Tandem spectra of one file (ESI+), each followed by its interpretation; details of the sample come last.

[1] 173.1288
• 86.0966 999 C5H12N+ (C3H5NO2 lost)
• 128.1073 706 C7H14NO+ (CH3NO lost)
• 84.0810 129 C5H10N+ (C3H7NO2 lost)
• 154.0867 124
• 156.1383 96
• 156.1022 90 C8H14NO2+ (NH3 lost)
• 100.1122 44 C6H14N+ (C2H3NO2 lost)
• 97.0648 40 C6H9O+ (C2H8N2O lost)
• 114.0915 40
• 140.0709 32
• 155.0903 29
• 145.1338 29
• 131.1187 26
• 155.0706 26
• 127.0757 24
• 126.0916 24
• 86.0603 23
• 60.0448 22
• 87.1001 21
• 115.0757 21
• 129.1111 21
• 111.0805 20
• 128.1445 20
• 109.0648 19
• 85.0845 19
• 70.0654 18
• 69.0704 17
• 67.0546 17
Ion formula C8H17N2O2+; adduct and structure open. Confidence 1.00. Eluted at 1.5 min.
Structure candidates for C8H16N2O2 [M+H]+, most likely first: N-(5-formamidopentyl)acetamide, CC(=O)NCCCCCNC=O (in silico) (0.11); 2-acetamido-4-methylpentanamide, CC(=O)NC(CC(C)C)C(N)=O (0.04); none of these (0.85)

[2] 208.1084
• 120.0810 999 C8H10N+ (C2H4N2O2 lost)
• 70.0655 699 C4H8N+
• 163.0867 311 C9H11N2O+ (CH3NO lost)
• 115.0870 205 C5H11N2O+ (C5H3NO lost)
• 94.0289 172 C5H4NO+
• 190.1231 160
• 191.1179 143
• 165.1024 140 C9H13N2O+ (HNCO lost)
• 109.0761 134 C6H9N2+ (C4H5NO2 lost)
• 141.0661 110 C6H9N2O2+ (C4H5N lost)
• 123.0921 88 C7H11N2+ (C3H3NO2 lost)
• 208.1085 84 C10H14N3O2+ precursor
• 191.0823 76 C10H11N2O2+ (NH3 lost)
• 146.0601 62 C9H8NO+ (CH6N2O lost)
• 137.1073 57 C8H13N2+ (C2HNO2 lost)
• 123.0558 51 C6H7N2O+ (C4H7NO lost)
• 190.0849 44
• 150.0913 37
• 121.0843 37
• 84.9600 36
• 190.0996 35
• 162.0909 35
• 162.0553 33
• 151.0501 33
• 115.0945 32
• 189.1023 28
• 180.1013 27
• 110.0603 26
Ion C10H14N3O2+, likely [M+H]+ of C10H13N3O2; structure open. Confidence 0.85. Eluted at 1.6 min.

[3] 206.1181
• 160.1123 999 C11H14N+ (CH2O2 lost)
• 70.0655 618 C4H8N+
• 119.0496 216 C8H7O+ (C4H9NO lost)
• 206.1175 178 C12H16NO2+ precursor
• 91.0546 99 C7H7+
• 132.0810 74 C9H10N+ (C3H6O2 lost)
• 68.0499 58 C4H6N+
• 189.1026 58
• 161.1154 56
• 188.1063 41
• 143.0852 33
• 71.0688 31
• 161.0709 30
• 190.0863 27
• 159.1049 23
• 136.0755 22
• 175.0878 21
• 117.0708 20
• 110.0604 20
• 167.8616 19
• 80.1127 18
Ion C12H16NO2+, likely [M+H]+ of C12H15NO2; structure open. Confidence 0.98. Eluted at 1.9 min.
Structure candidates for C12H15NO2 [M+H]+, most likely first: (3-methylphenyl) pyrrolidine-2-carboxylate, Cc1cccc(OC(=O)C2CCCN2)c1 (0.05); O=C(C1CCCN1)C(O)c1ccccc1 (in silico) (0.05); none of these (0.90)

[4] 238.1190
• 238.1190 999 C11H16N3O3+ precursor
• 70.0655 348 C4H8N+
• 178.0980 154 C9H12N3O+ (C2H4O2 lost)
• 105.0338 127 C7H5O+
• 196.1084 84 C9H14N3O2+ (C2H2O lost)
• 149.0598 75 C9H9O2+ (C2H7N3O lost)
• 98.0605 74 C5H8NO+
• 163.0756 74 C10H11O2+ (CH5N3O lost)
• 221.1292 70
• 141.0663 63 C6H9N2O2+ (C5H7NO lost)
• 126.0552 44 C6H8NO2+
• 59.0497 42 C3H7O+
• 112.0757 42 C6H10NO+
• 125.0712 41 C6H9N2O+
• 137.0714 37 C7H9N2O+
• 206.0932 36 C10H12N3O2+ (CH4O lost)
• 100.0759 35 C5H10NO+
• 84.0810 33 C5H10N+
• 136.0760 30 C8H10NO+
• 193.1344 29
• 140.0707 28 C7H10NO2+ (C4H6N2O lost)
• 123.0917 27 C7H11N2+
• 89.0600 27
• 193.0985 25 C10H13N2O2+ (CH3NO lost)
• 221.1644 25
• 179.1185 24 C10H15N2O+ (CHNO2 lost)
• 124.0765 24 C7H10NO+
• 165.1018 23 C9H13N2O+ (C2H3NO2 lost)
Ion formula C11H16N3O3+; adduct and structure open. Confidence 0.97. Eluted at 2.0 min.

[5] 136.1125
• 91.0543 999 C7H7+ (C2H7N lost)
• 136.1125 285 C9H14N+ precursor
• 94.0288 195
• 119.0857 113 C9H11+ (NH3 lost)
• 96.0445 45
• 57.9512 17
Ion formula C9H14N+; adduct and structure open. Class: Benzene and substituted derivatives. Confidence 1.00. Eluted at 1.6 min.

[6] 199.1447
• 115.0869 999 C5H11N2O+ (C5H8O lost)
• 98.0602 245 C5H8NO+
• 57.0704 153 C4H9+
• 199.1447 151 C10H19N2O2+ precursor
• 181.1342 117 C10H17N2O+ (H2O lost)
• 85.0650 112 C5H9O+
• 129.1026 81 C6H13N2O+ (C4H6O lost)
• 182.1181 55 C10H16NO2+ (NH3 lost)
• 86.0966 50 C5H12N+
• 130.9666 46
• 70.0655 40
• 148.9772 36
• 128.9507 35
• 84.0808 34
• 72.0810 27
• 154.1232 26
• 116.0904 25
• 168.1021 21
• 100.0765 20
• 123.0808 20
• 111.0802 19
• 74.0967 18
• 126.0913 17
• 69.0702 17
• 139.0872 16
• 112.0766 15
• 182.0630 15
• 84.9601 15
Ion formula C10H19N2O2+; adduct and structure open. Confidence 0.98. Eluted at 1.8 min.

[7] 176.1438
• 176.1436 999 C12H18N+ precursor
• 105.0701 176 C8H9+ (C4H9N lost)
• 84.0808 43 C5H10N+ (C7H8 lost)
• 128.9509 30
• 109.0764 25
• 149.1071 18
• 121.0754 16
• 135.9467 13
• 149.0240 13
• 80.0496 10 C5H6N+ (C7H12 lost)
• 87.0438 9
• 130.9669 9
• 140.8341 9
• 86.0965 9 C5H12N+ (C7H6 lost)
Ion formula C12H18N+; adduct and structure open. Confidence 1.00. Eluted at 1.8 min.

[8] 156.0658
• 138.0554 999 C7H8NO2+ (H2O lost)
• 96.0445 170 C5H6NO+ (C2H4O2 lost)
• 156.0658 138 C7H10NO3+ precursor
• 110.0603 77 C6H8NO+ (CH2O2 lost)
• 97.0649 63 C6H9O+ (CHNO2 lost)
• 95.0856 51
• 138.0911 49
• 125.0600 40
• 110.0967 37
• 99.0442 37
• 139.0588 33
• 111.0807 31
• 139.0756 29
• 86.0967 26
• 69.0704 24
• 128.1072 23
• 67.0547 20
• 93.0698 17
• 93.0574 16
• 102.0916 16
• 100.0760 16
• 127.1234 15
• 100.0394 15
• 82.0656 15
• 83.0495 15
• 57.0341 14
• 109.1010 14
• 70.0657 13
Ion C7H10NO3+, likely [M+H]+ of C7H9NO3; structure open. Confidence 0.97. Eluted at 1.8 min.
Structure candidates for C7H9NO3 [M+H]+, most likely first: 3-(5-oxo-1,2-dihydropyrrol-4-yl)propanoic acid, O=C(O)CCC1=CCNC1=O (0.21); 3-(5-methyl-1,3-oxazol-4-yl)propanoic acid, Cc1ocnc1CCC(=O)O (0.05); none of these (0.74)

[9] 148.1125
• 148.1125 999 C10H14N+ precursor
• 120.0812 156 C8H10N+ (C2H4 lost)
• 105.0339 88
• 131.0860 71 C10H11+ (NH3 lost)
• 93.0701 40 C7H9+ (C3H5N lost)
• 91.0545 36 C7H7+ (C3H7N lost)
• 108.8572 23
• 122.0605 20
• 52.0805 20
• 57.9168 19
• 62.9755 18
• 108.8828 17
Ion formula C10H14N+; adduct and structure open. Confidence 0.93. Eluted at 2.0 min.
Structure candidates for C10H13N [M+H]+, most likely first: 1-Aminotetralin, NC1CCCc2ccccc21 (0.19); none of these (0.81)

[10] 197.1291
• 197.1291 999 C10H17N2O2+ precursor
• 86.0966 734 C5H12N+
• 84.0445 652 C4H6NO+
• 70.0655 504 C4H8N+
• 180.1028 413 C10H14NO2+ (NH3 lost)
• 152.1077 328 C9H14NO+ (CH3NO lost)
• 98.0601 321 C5H8NO+ (C5H9NO lost)
• 115.0868 297 C5H11N2O+ (C5H6O lost)
• 120.0561 278
• 138.0918 273 C8H12NO+ (C2H5NO lost)
• 179.1182 254 C10H15N2O+ (H2O lost)
• 59.0496 177 C3H7O+
• 169.1339 175 C9H17N2O+ (CO lost)
• 178.0866 171
• 155.1176 169 C8H15N2O+ (C2H2O lost)
• 84.0810 154 C5H10N+
• 139.0761 154 C8H11O2+ (C2H6N2 lost)
• 152.0706 153 C8H10NO2+ (C2H7N lost)
• 124.0761 153 C7H10NO+ (C3H7NO lost)
• 139.0865 146 C7H11N2O+ (C3H6O lost)
• 137.0966 141 C9H13O+ (CH4N2O lost)
• 123.0810 139 C8H11O+ (C2H6N2O lost)
• 166.0867 129 C9H12NO2+ (CH5N lost)
• 138.0554 127 C7H8NO2+ (C3H9N lost)
• 164.1182 126
• 180.1389 125
• 150.0919 119 C9H12NO+ (CH5NO lost)
• 151.0863 119 C8H11N2O+ (C2H6O lost)
Ion formula C10H17N2O2+; adduct and structure open. Confidence 0.98. Eluted at 1.9 min.

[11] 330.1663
• 106.0502 999 C3H8NO3+
• 197.1291 716 C10H17N2O2+
• 86.0967 619 C5H12N+
• 60.0449 314 C2H6NO+
• 84.0445 134 C4H6NO+
• 88.0396 96 C3H6NO2+
• 141.0663 87 C6H9N2O2+
• 70.0655 75 C4H8N+
• 129.0661 69 C5H9N2O2+
• 198.1328 50
• 225.1234 49 C11H17N2O3+
• 201.1237 49 C9H17N2O3+
• 86.0602 43 C4H8NO+
• 72.0812 40 C4H10N+
• 88.0760 34
• 113.0707 34
• 189.0872 29
• 229.1550 28
• 115.0872 26
• 143.0818 26
• 189.1237 24
• 107.0537 22
• 132.1027 21
• 275.1482 20
• 226.2205 20
• 104.0926 20
Ion formula C14H24N3O6+; adduct and structure open. Confidence 1.00. Eluted at 1.5 min.
Structure candidates, most likely first: Glu-Leu-Ser, CC(C)CC(NC(=O)C(N)CCC(=O)O)C(=O)NC(CO)C(=O)O as [M+H-H2O]+ (0.12); CC(C)CC(NC(=O)C1CCC(=O)N1)C(=O)NC(CO)C(=O)O as [M+H]+ (in silico) (0.07); Glu-Ile-Ser, CCC(C)C(NC(=O)C(N)CCC(=O)O)C(=O)NC(CO)C(=O)O as [M+H-H2O]+ (0.04); none of these (0.77)

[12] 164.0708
• 147.0445 999 C9H7O2+ (NH3 lost)
• 164.0706 456 C9H10NO2+ precursor
• 105.0336 253 C7H5O+ (C2H5NO lost)
• 121.0650 60 C8H9O+ (HNCO lost)
• 105.0701 60 C8H9+ (CHNO2 lost)
• 137.0715 54
• 106.0370 52
• 119.0493 51 C8H7O+ (CH3NO lost)
• 136.0759 48 C8H10NO+ (CO lost)
• 148.0475 42
• 122.0605 41 C7H8NO+ (C2H2O lost)
• 148.1131 37
Ion formula C9H10NO2+; adduct and structure open. Confidence 1.00. Eluted at 1.5 min.

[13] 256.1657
• 115.0869 999 C5H11N2O+
• 86.0602 923 C4H8NO+
• 70.0655 714 C4H8N+
• 143.0820 375 C6H11N2O2+
• 149.0599 265 C9H9O2+
• 171.0766 206 C7H11N2O3+ (C5H11N lost)
• 143.1183 144 C7H15N2O+
• 84.0810 110 C5H10N+
• 86.0967 100 C5H12N+
• 142.0863 93 C7H12NO2+
• 100.0760 89 C5H10NO+
• 89.0598 81
• 105.0341 77 C7H5O+
• 114.0919 76 C6H12NO+
• 72.0811 66 C4H10N+
• 57.0705 62 C4H9+
• 238.1559 55 C12H20N3O2+ (H2O lost)
• 133.0856 50
• 127.0870 50 C6H11N2O+
• 129.1031 49 C6H13N2O+
• 154.0870 47 C8H12NO2+
• 211.1078 47 C10H15N2O3+ (C2H7N lost)
• 172.1087 46 C7H14N3O2+ (C5H8O lost)
• 155.0818 39
• 126.0918 39
• 213.0043 38
• 174.0616 35
• 68.0497 31
Best ion formula, uncertain: C12H22N3O3+. Class: Carboxylic acids and derivatives. Confidence 0.82. Eluted at 1.8 min.

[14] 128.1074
• 58.0657 999 C3H8N+ (C4H6O lost)
• 128.1072 142 C7H14NO+ precursor
• 100.0246 132
• 72.0447 126 C3H6NO+ (C4H8 lost)
• 86.9932 107
• 58.0293 93 C2H4NO+ (C5H10 lost)
• 105.0037 89
• 81.0700 74 C6H9+ (CH5NO lost)
• 69.0703 67 C5H9+ (C2H5NO lost)
• 82.0140 65
• 109.0652 59
• 110.0089 54
• 55.0548 51 C4H7+ (C3H7NO lost)
• 86.9560 48
• 86.0604 39
• 68.9827 31
• 86.9643 31
• 118.0353 31
• 83.0858 27
• 86.0969 27
• 71.0497 25
• 72.0813 22
• 126.1638 21
• 70.0657 21
• 69.0339 21
• 67.0551 21
• 99.0929 20
• 82.0652 19
Ion formula C7H14NO+; adduct and structure open. Confidence 0.96. Eluted at 1.9 min.

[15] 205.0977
• 118.0654 999 C8H8N+ (C3H5NO2 lost)
• 188.0709 749 C11H10NO2+ (NH3 lost)
• 109.0651 633 C7H9O+ (C4H4N2O lost)
• 169.0862 418
• 205.0966 363 C11H13N2O2+ precursor
• 123.0806 152 C8H11O+ (C3H2N2O lost)
• 170.0898 113
• 141.0913 108
• 146.0604 98 C9H8NO+ (C2H5NO lost)
• 160.0761 88 C10H10NO+ (CH3NO lost)
• 81.0700 87 C6H9+
• 110.0684 84
• 187.0873 82 C11H11N2O+ (H2O lost)
• 127.0757 68 C7H11O2+ (C4H2N2 lost)
• 149.0717 63 C8H9N2O+ (C3H4O lost)
• 111.0447 55 C6H7O2+ (C5H6N2 lost)
• 99.0807 39
• 160.1119 37
• 183.8637 34
• 106.1151 29
Ion formula C11H13N2O2+; adduct and structure open. Confidence 1.00. Eluted at 1.8 min.

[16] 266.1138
• 116.0709 999 C5H10NO2+
• 70.0655 333 C4H8N+
• 173.0925 240 C7H13N2O3+ (C5H3NO lost)
• 151.0508 189 C7H7N2O2+
• 94.0288 184 C5H4NO+
• 123.0555 114 C6H7N2O+
• 80.0496 106 C5H6N+
• 84.0810 65 C5H10N+
• 127.0875 50 C6H11N2O+
• 167.1182 44 C9H15N2O+ (C3HNO3 lost)
• 105.0337 41 C7H5O+
• 135.0558 40
• 124.0759 37
• 221.1291 34
• 163.0754 33
• 152.0708 33
• 155.1192 31
• 87.0442 31
• 222.1233 29
• 248.1397 29
• 122.0595 23
• 117.0743 22
• 153.1026 22
• 79.9840 19
• 73.0142 17
Ion C12H16N3O4+, likely [M+H]+ of C12H15N3O4; structure open. Confidence 0.99. Eluted at 1.9 min.
Structure candidates for C12H15N3O4 [M+H]+, most likely first: O=C(NCC(=O)N1CCCC1C(=O)O)c1ccc[nH]1 (in silico) (0.21); none of these (0.79)

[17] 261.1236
• 120.0811 999 C8H10N+
• 261.1236 807 C14H17N2O3+ precursor
• 86.0602 578 C4H8NO+
• 233.1290 204
• 215.1184 178 C13H15N2O+ (CH2O2 lost)
• 70.0654 110 C4H8N+
• 170.0688 103
• 187.1232 92 C12H15N2+ (C2H2O3 lost)
• 114.0553 72 C5H8NO2+
• 169.0858 71
• 170.0968 56 C12H12N+ (C2H5NO3 lost)
• 68.0500 55 C4H6N+
• 197.1288 54
• 121.0846 50
• 243.1121 44
• 131.0494 44 C9H7O+
• 101.0601 38
• 72.0812 33
• 167.0437 31
• 148.0757 30 C9H10NO+
• 178.7857 28
• 97.0652 28
• 213.9210 28
• 147.0280 26
• 129.1022 24
• 53.9156 21
Level 3: C14H16N2O3 | [M+H]+ | cyclo(-L-Phe-D-6-Hyp) or isomer | O=C1C(Cc2ccccc2)NC(=O)C2(O)CCCN12 Ambiguous: cyclo(Phe-4-Hyp) (O=C1NC(Cc2ccccc2)C(=O)N2CC(O)CC12) fits too. Eluted at 1.6 min.

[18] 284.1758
• 109.0763 999 C6H9N2+
• 257.1653 812 C16H21N2O+ (HCN lost)
• 188.1075 447 C12H14NO+ (C5H8N2 lost)
• 70.0656 295 C4H8N+
• 189.1154 198 C12H15NO+•
• 258.1686 73
• 89.0599 67
• 284.1761 54 C17H22N3O+ precursor
• 175.0994 50
• 86.0965 36
• 163.0754 35
• 72.0811 29
• 86.0603 26
• 100.0759 25
• 115.0872 24
• 110.0796 24
• 82.0652 23
• 143.0816 19
• 87.0444 17
• 190.1226 16
• 166.0851 16
• 215.1183 15
• 105.0337 14
• 84.0809 14
• 183.1503 14
• 197.1290 13
• 127.0873 12
• 110.0720 12
Ion formula C17H22N3O+; adduct and structure open. Confidence 0.96. Eluted at 1.9 min.

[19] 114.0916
• 57.0704 999 C4H9+ (C2H3NO lost)
• 60.0449 954 C2H6NO+ (C4H6 lost)
• 98.0964 251
• 72.0811 173 C4H10N+ (C2H2O lost)
• 97.0650 159 C6H9O+ (NH3 lost)
• 70.0655 159 C4H8N+ (C2H4O lost)
• 88.0759 139 C4H10NO+ (C2H2 lost)
• 57.0341 110 C3H5O+ (C3H7N lost)
• 85.0649 102 C5H9O+ (CH3N lost)
• 58.0294 82 C2H4NO+ (C4H8 lost)
• 69.0702 72 C5H9+ (CH3NO lost)
• 63.9724 70
• 98.1020 67
• 55.0548 62 C4H7+ (C2H5NO lost)
• 90.9972 59
Ion formula C6H12NO+; adduct and structure open. Confidence 1.00. Eluted at 1.6 min.

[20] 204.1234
• 109.0651 999 C7H9O+ (C2H9NO3 lost)
• 169.0863 747 C9H13O3+ (H2O + NH3 lost)
• 123.0809 219 C8H11O+ (CH7NO3 lost)
• 130.0502 193
• 141.0915 145 C8H13O2+ (CH5NO2 lost)
• 81.0700 97 C6H9+
• 111.0444 83 C6H7O2+ (C3H11NO2 lost)
• 112.0393 48
• 187.0984 45
• 101.0601 41 C5H9O2+
• 127.0757 37
• 151.0760 34
• 84.0808 33
• 140.1075 33
• 69.0338 32
• 201.8231 27
• 70.0652 27
• 65.9945 23
• 118.1460 23
Ion formula C9H18NO4+; adduct and structure open. Confidence 1.00. Eluted at 1.6 min.

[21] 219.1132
• 189.1026 999 C11H13N2O+ (CH2O lost)
• 219.1120 208 C12H15N2O2+ precursor
• 128.1075 123
• 86.0967 73
• 156.1020 68
• 190.1058 64
• 174.1285 56
• 201.1031 42 C12H13N2O+ (H2O lost)
• 202.0982 41
• 191.1177 34
• 111.0558 32
• 150.0915 29
• 97.0648 26
• 115.0758 26
• 120.0805 22
• 70.0654 21
Ion C12H15N2O2+, likely [M+H]+ of C12H14N2O2; structure open. Confidence 0.78. Eluted at 1.6 min.

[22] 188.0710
• 118.0654 999 C8H8N+ (C3H2O2 lost)
• 111.0806 240
• 125.0964 188
• 153.0912 141
• 109.0651 138
• 188.0698 114 C11H10NO2+ precursor
• 119.0686 45
• 123.0806 42
• 83.0857 42
• 146.0602 39
• 93.0702 37
• 143.1182 37
• 81.0703 36
• 160.0760 35
• 128.1073 34
• 70.0655 34
• 170.1173 33
• 107.0858 32
• 111.0444 28
• 145.1341 28
• 127.0758 25
• 86.0964 24
• 110.0680 23
• 171.1022 23
• 69.0705 20
• 121.0761 18
• 86.0605 17
• 142.1227 17
Ion formula C11H10NO2+; adduct and structure open. Confidence 0.93. Eluted at 1.8 min.

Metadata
Species: Homo sapiens
Acquired on: Q Exactive
Study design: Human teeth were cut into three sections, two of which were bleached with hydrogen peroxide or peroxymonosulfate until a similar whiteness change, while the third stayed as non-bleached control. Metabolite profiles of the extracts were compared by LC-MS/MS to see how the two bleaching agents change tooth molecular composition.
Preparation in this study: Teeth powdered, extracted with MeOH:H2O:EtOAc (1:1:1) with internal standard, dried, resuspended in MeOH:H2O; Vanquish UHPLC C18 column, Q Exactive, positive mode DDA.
Material: tooth crown (enamel and dentin)
Method: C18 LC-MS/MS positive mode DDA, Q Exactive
Treatment: hydrogen peroxide bleaching
Dataset: phase 3 300 human teeth samples
Repository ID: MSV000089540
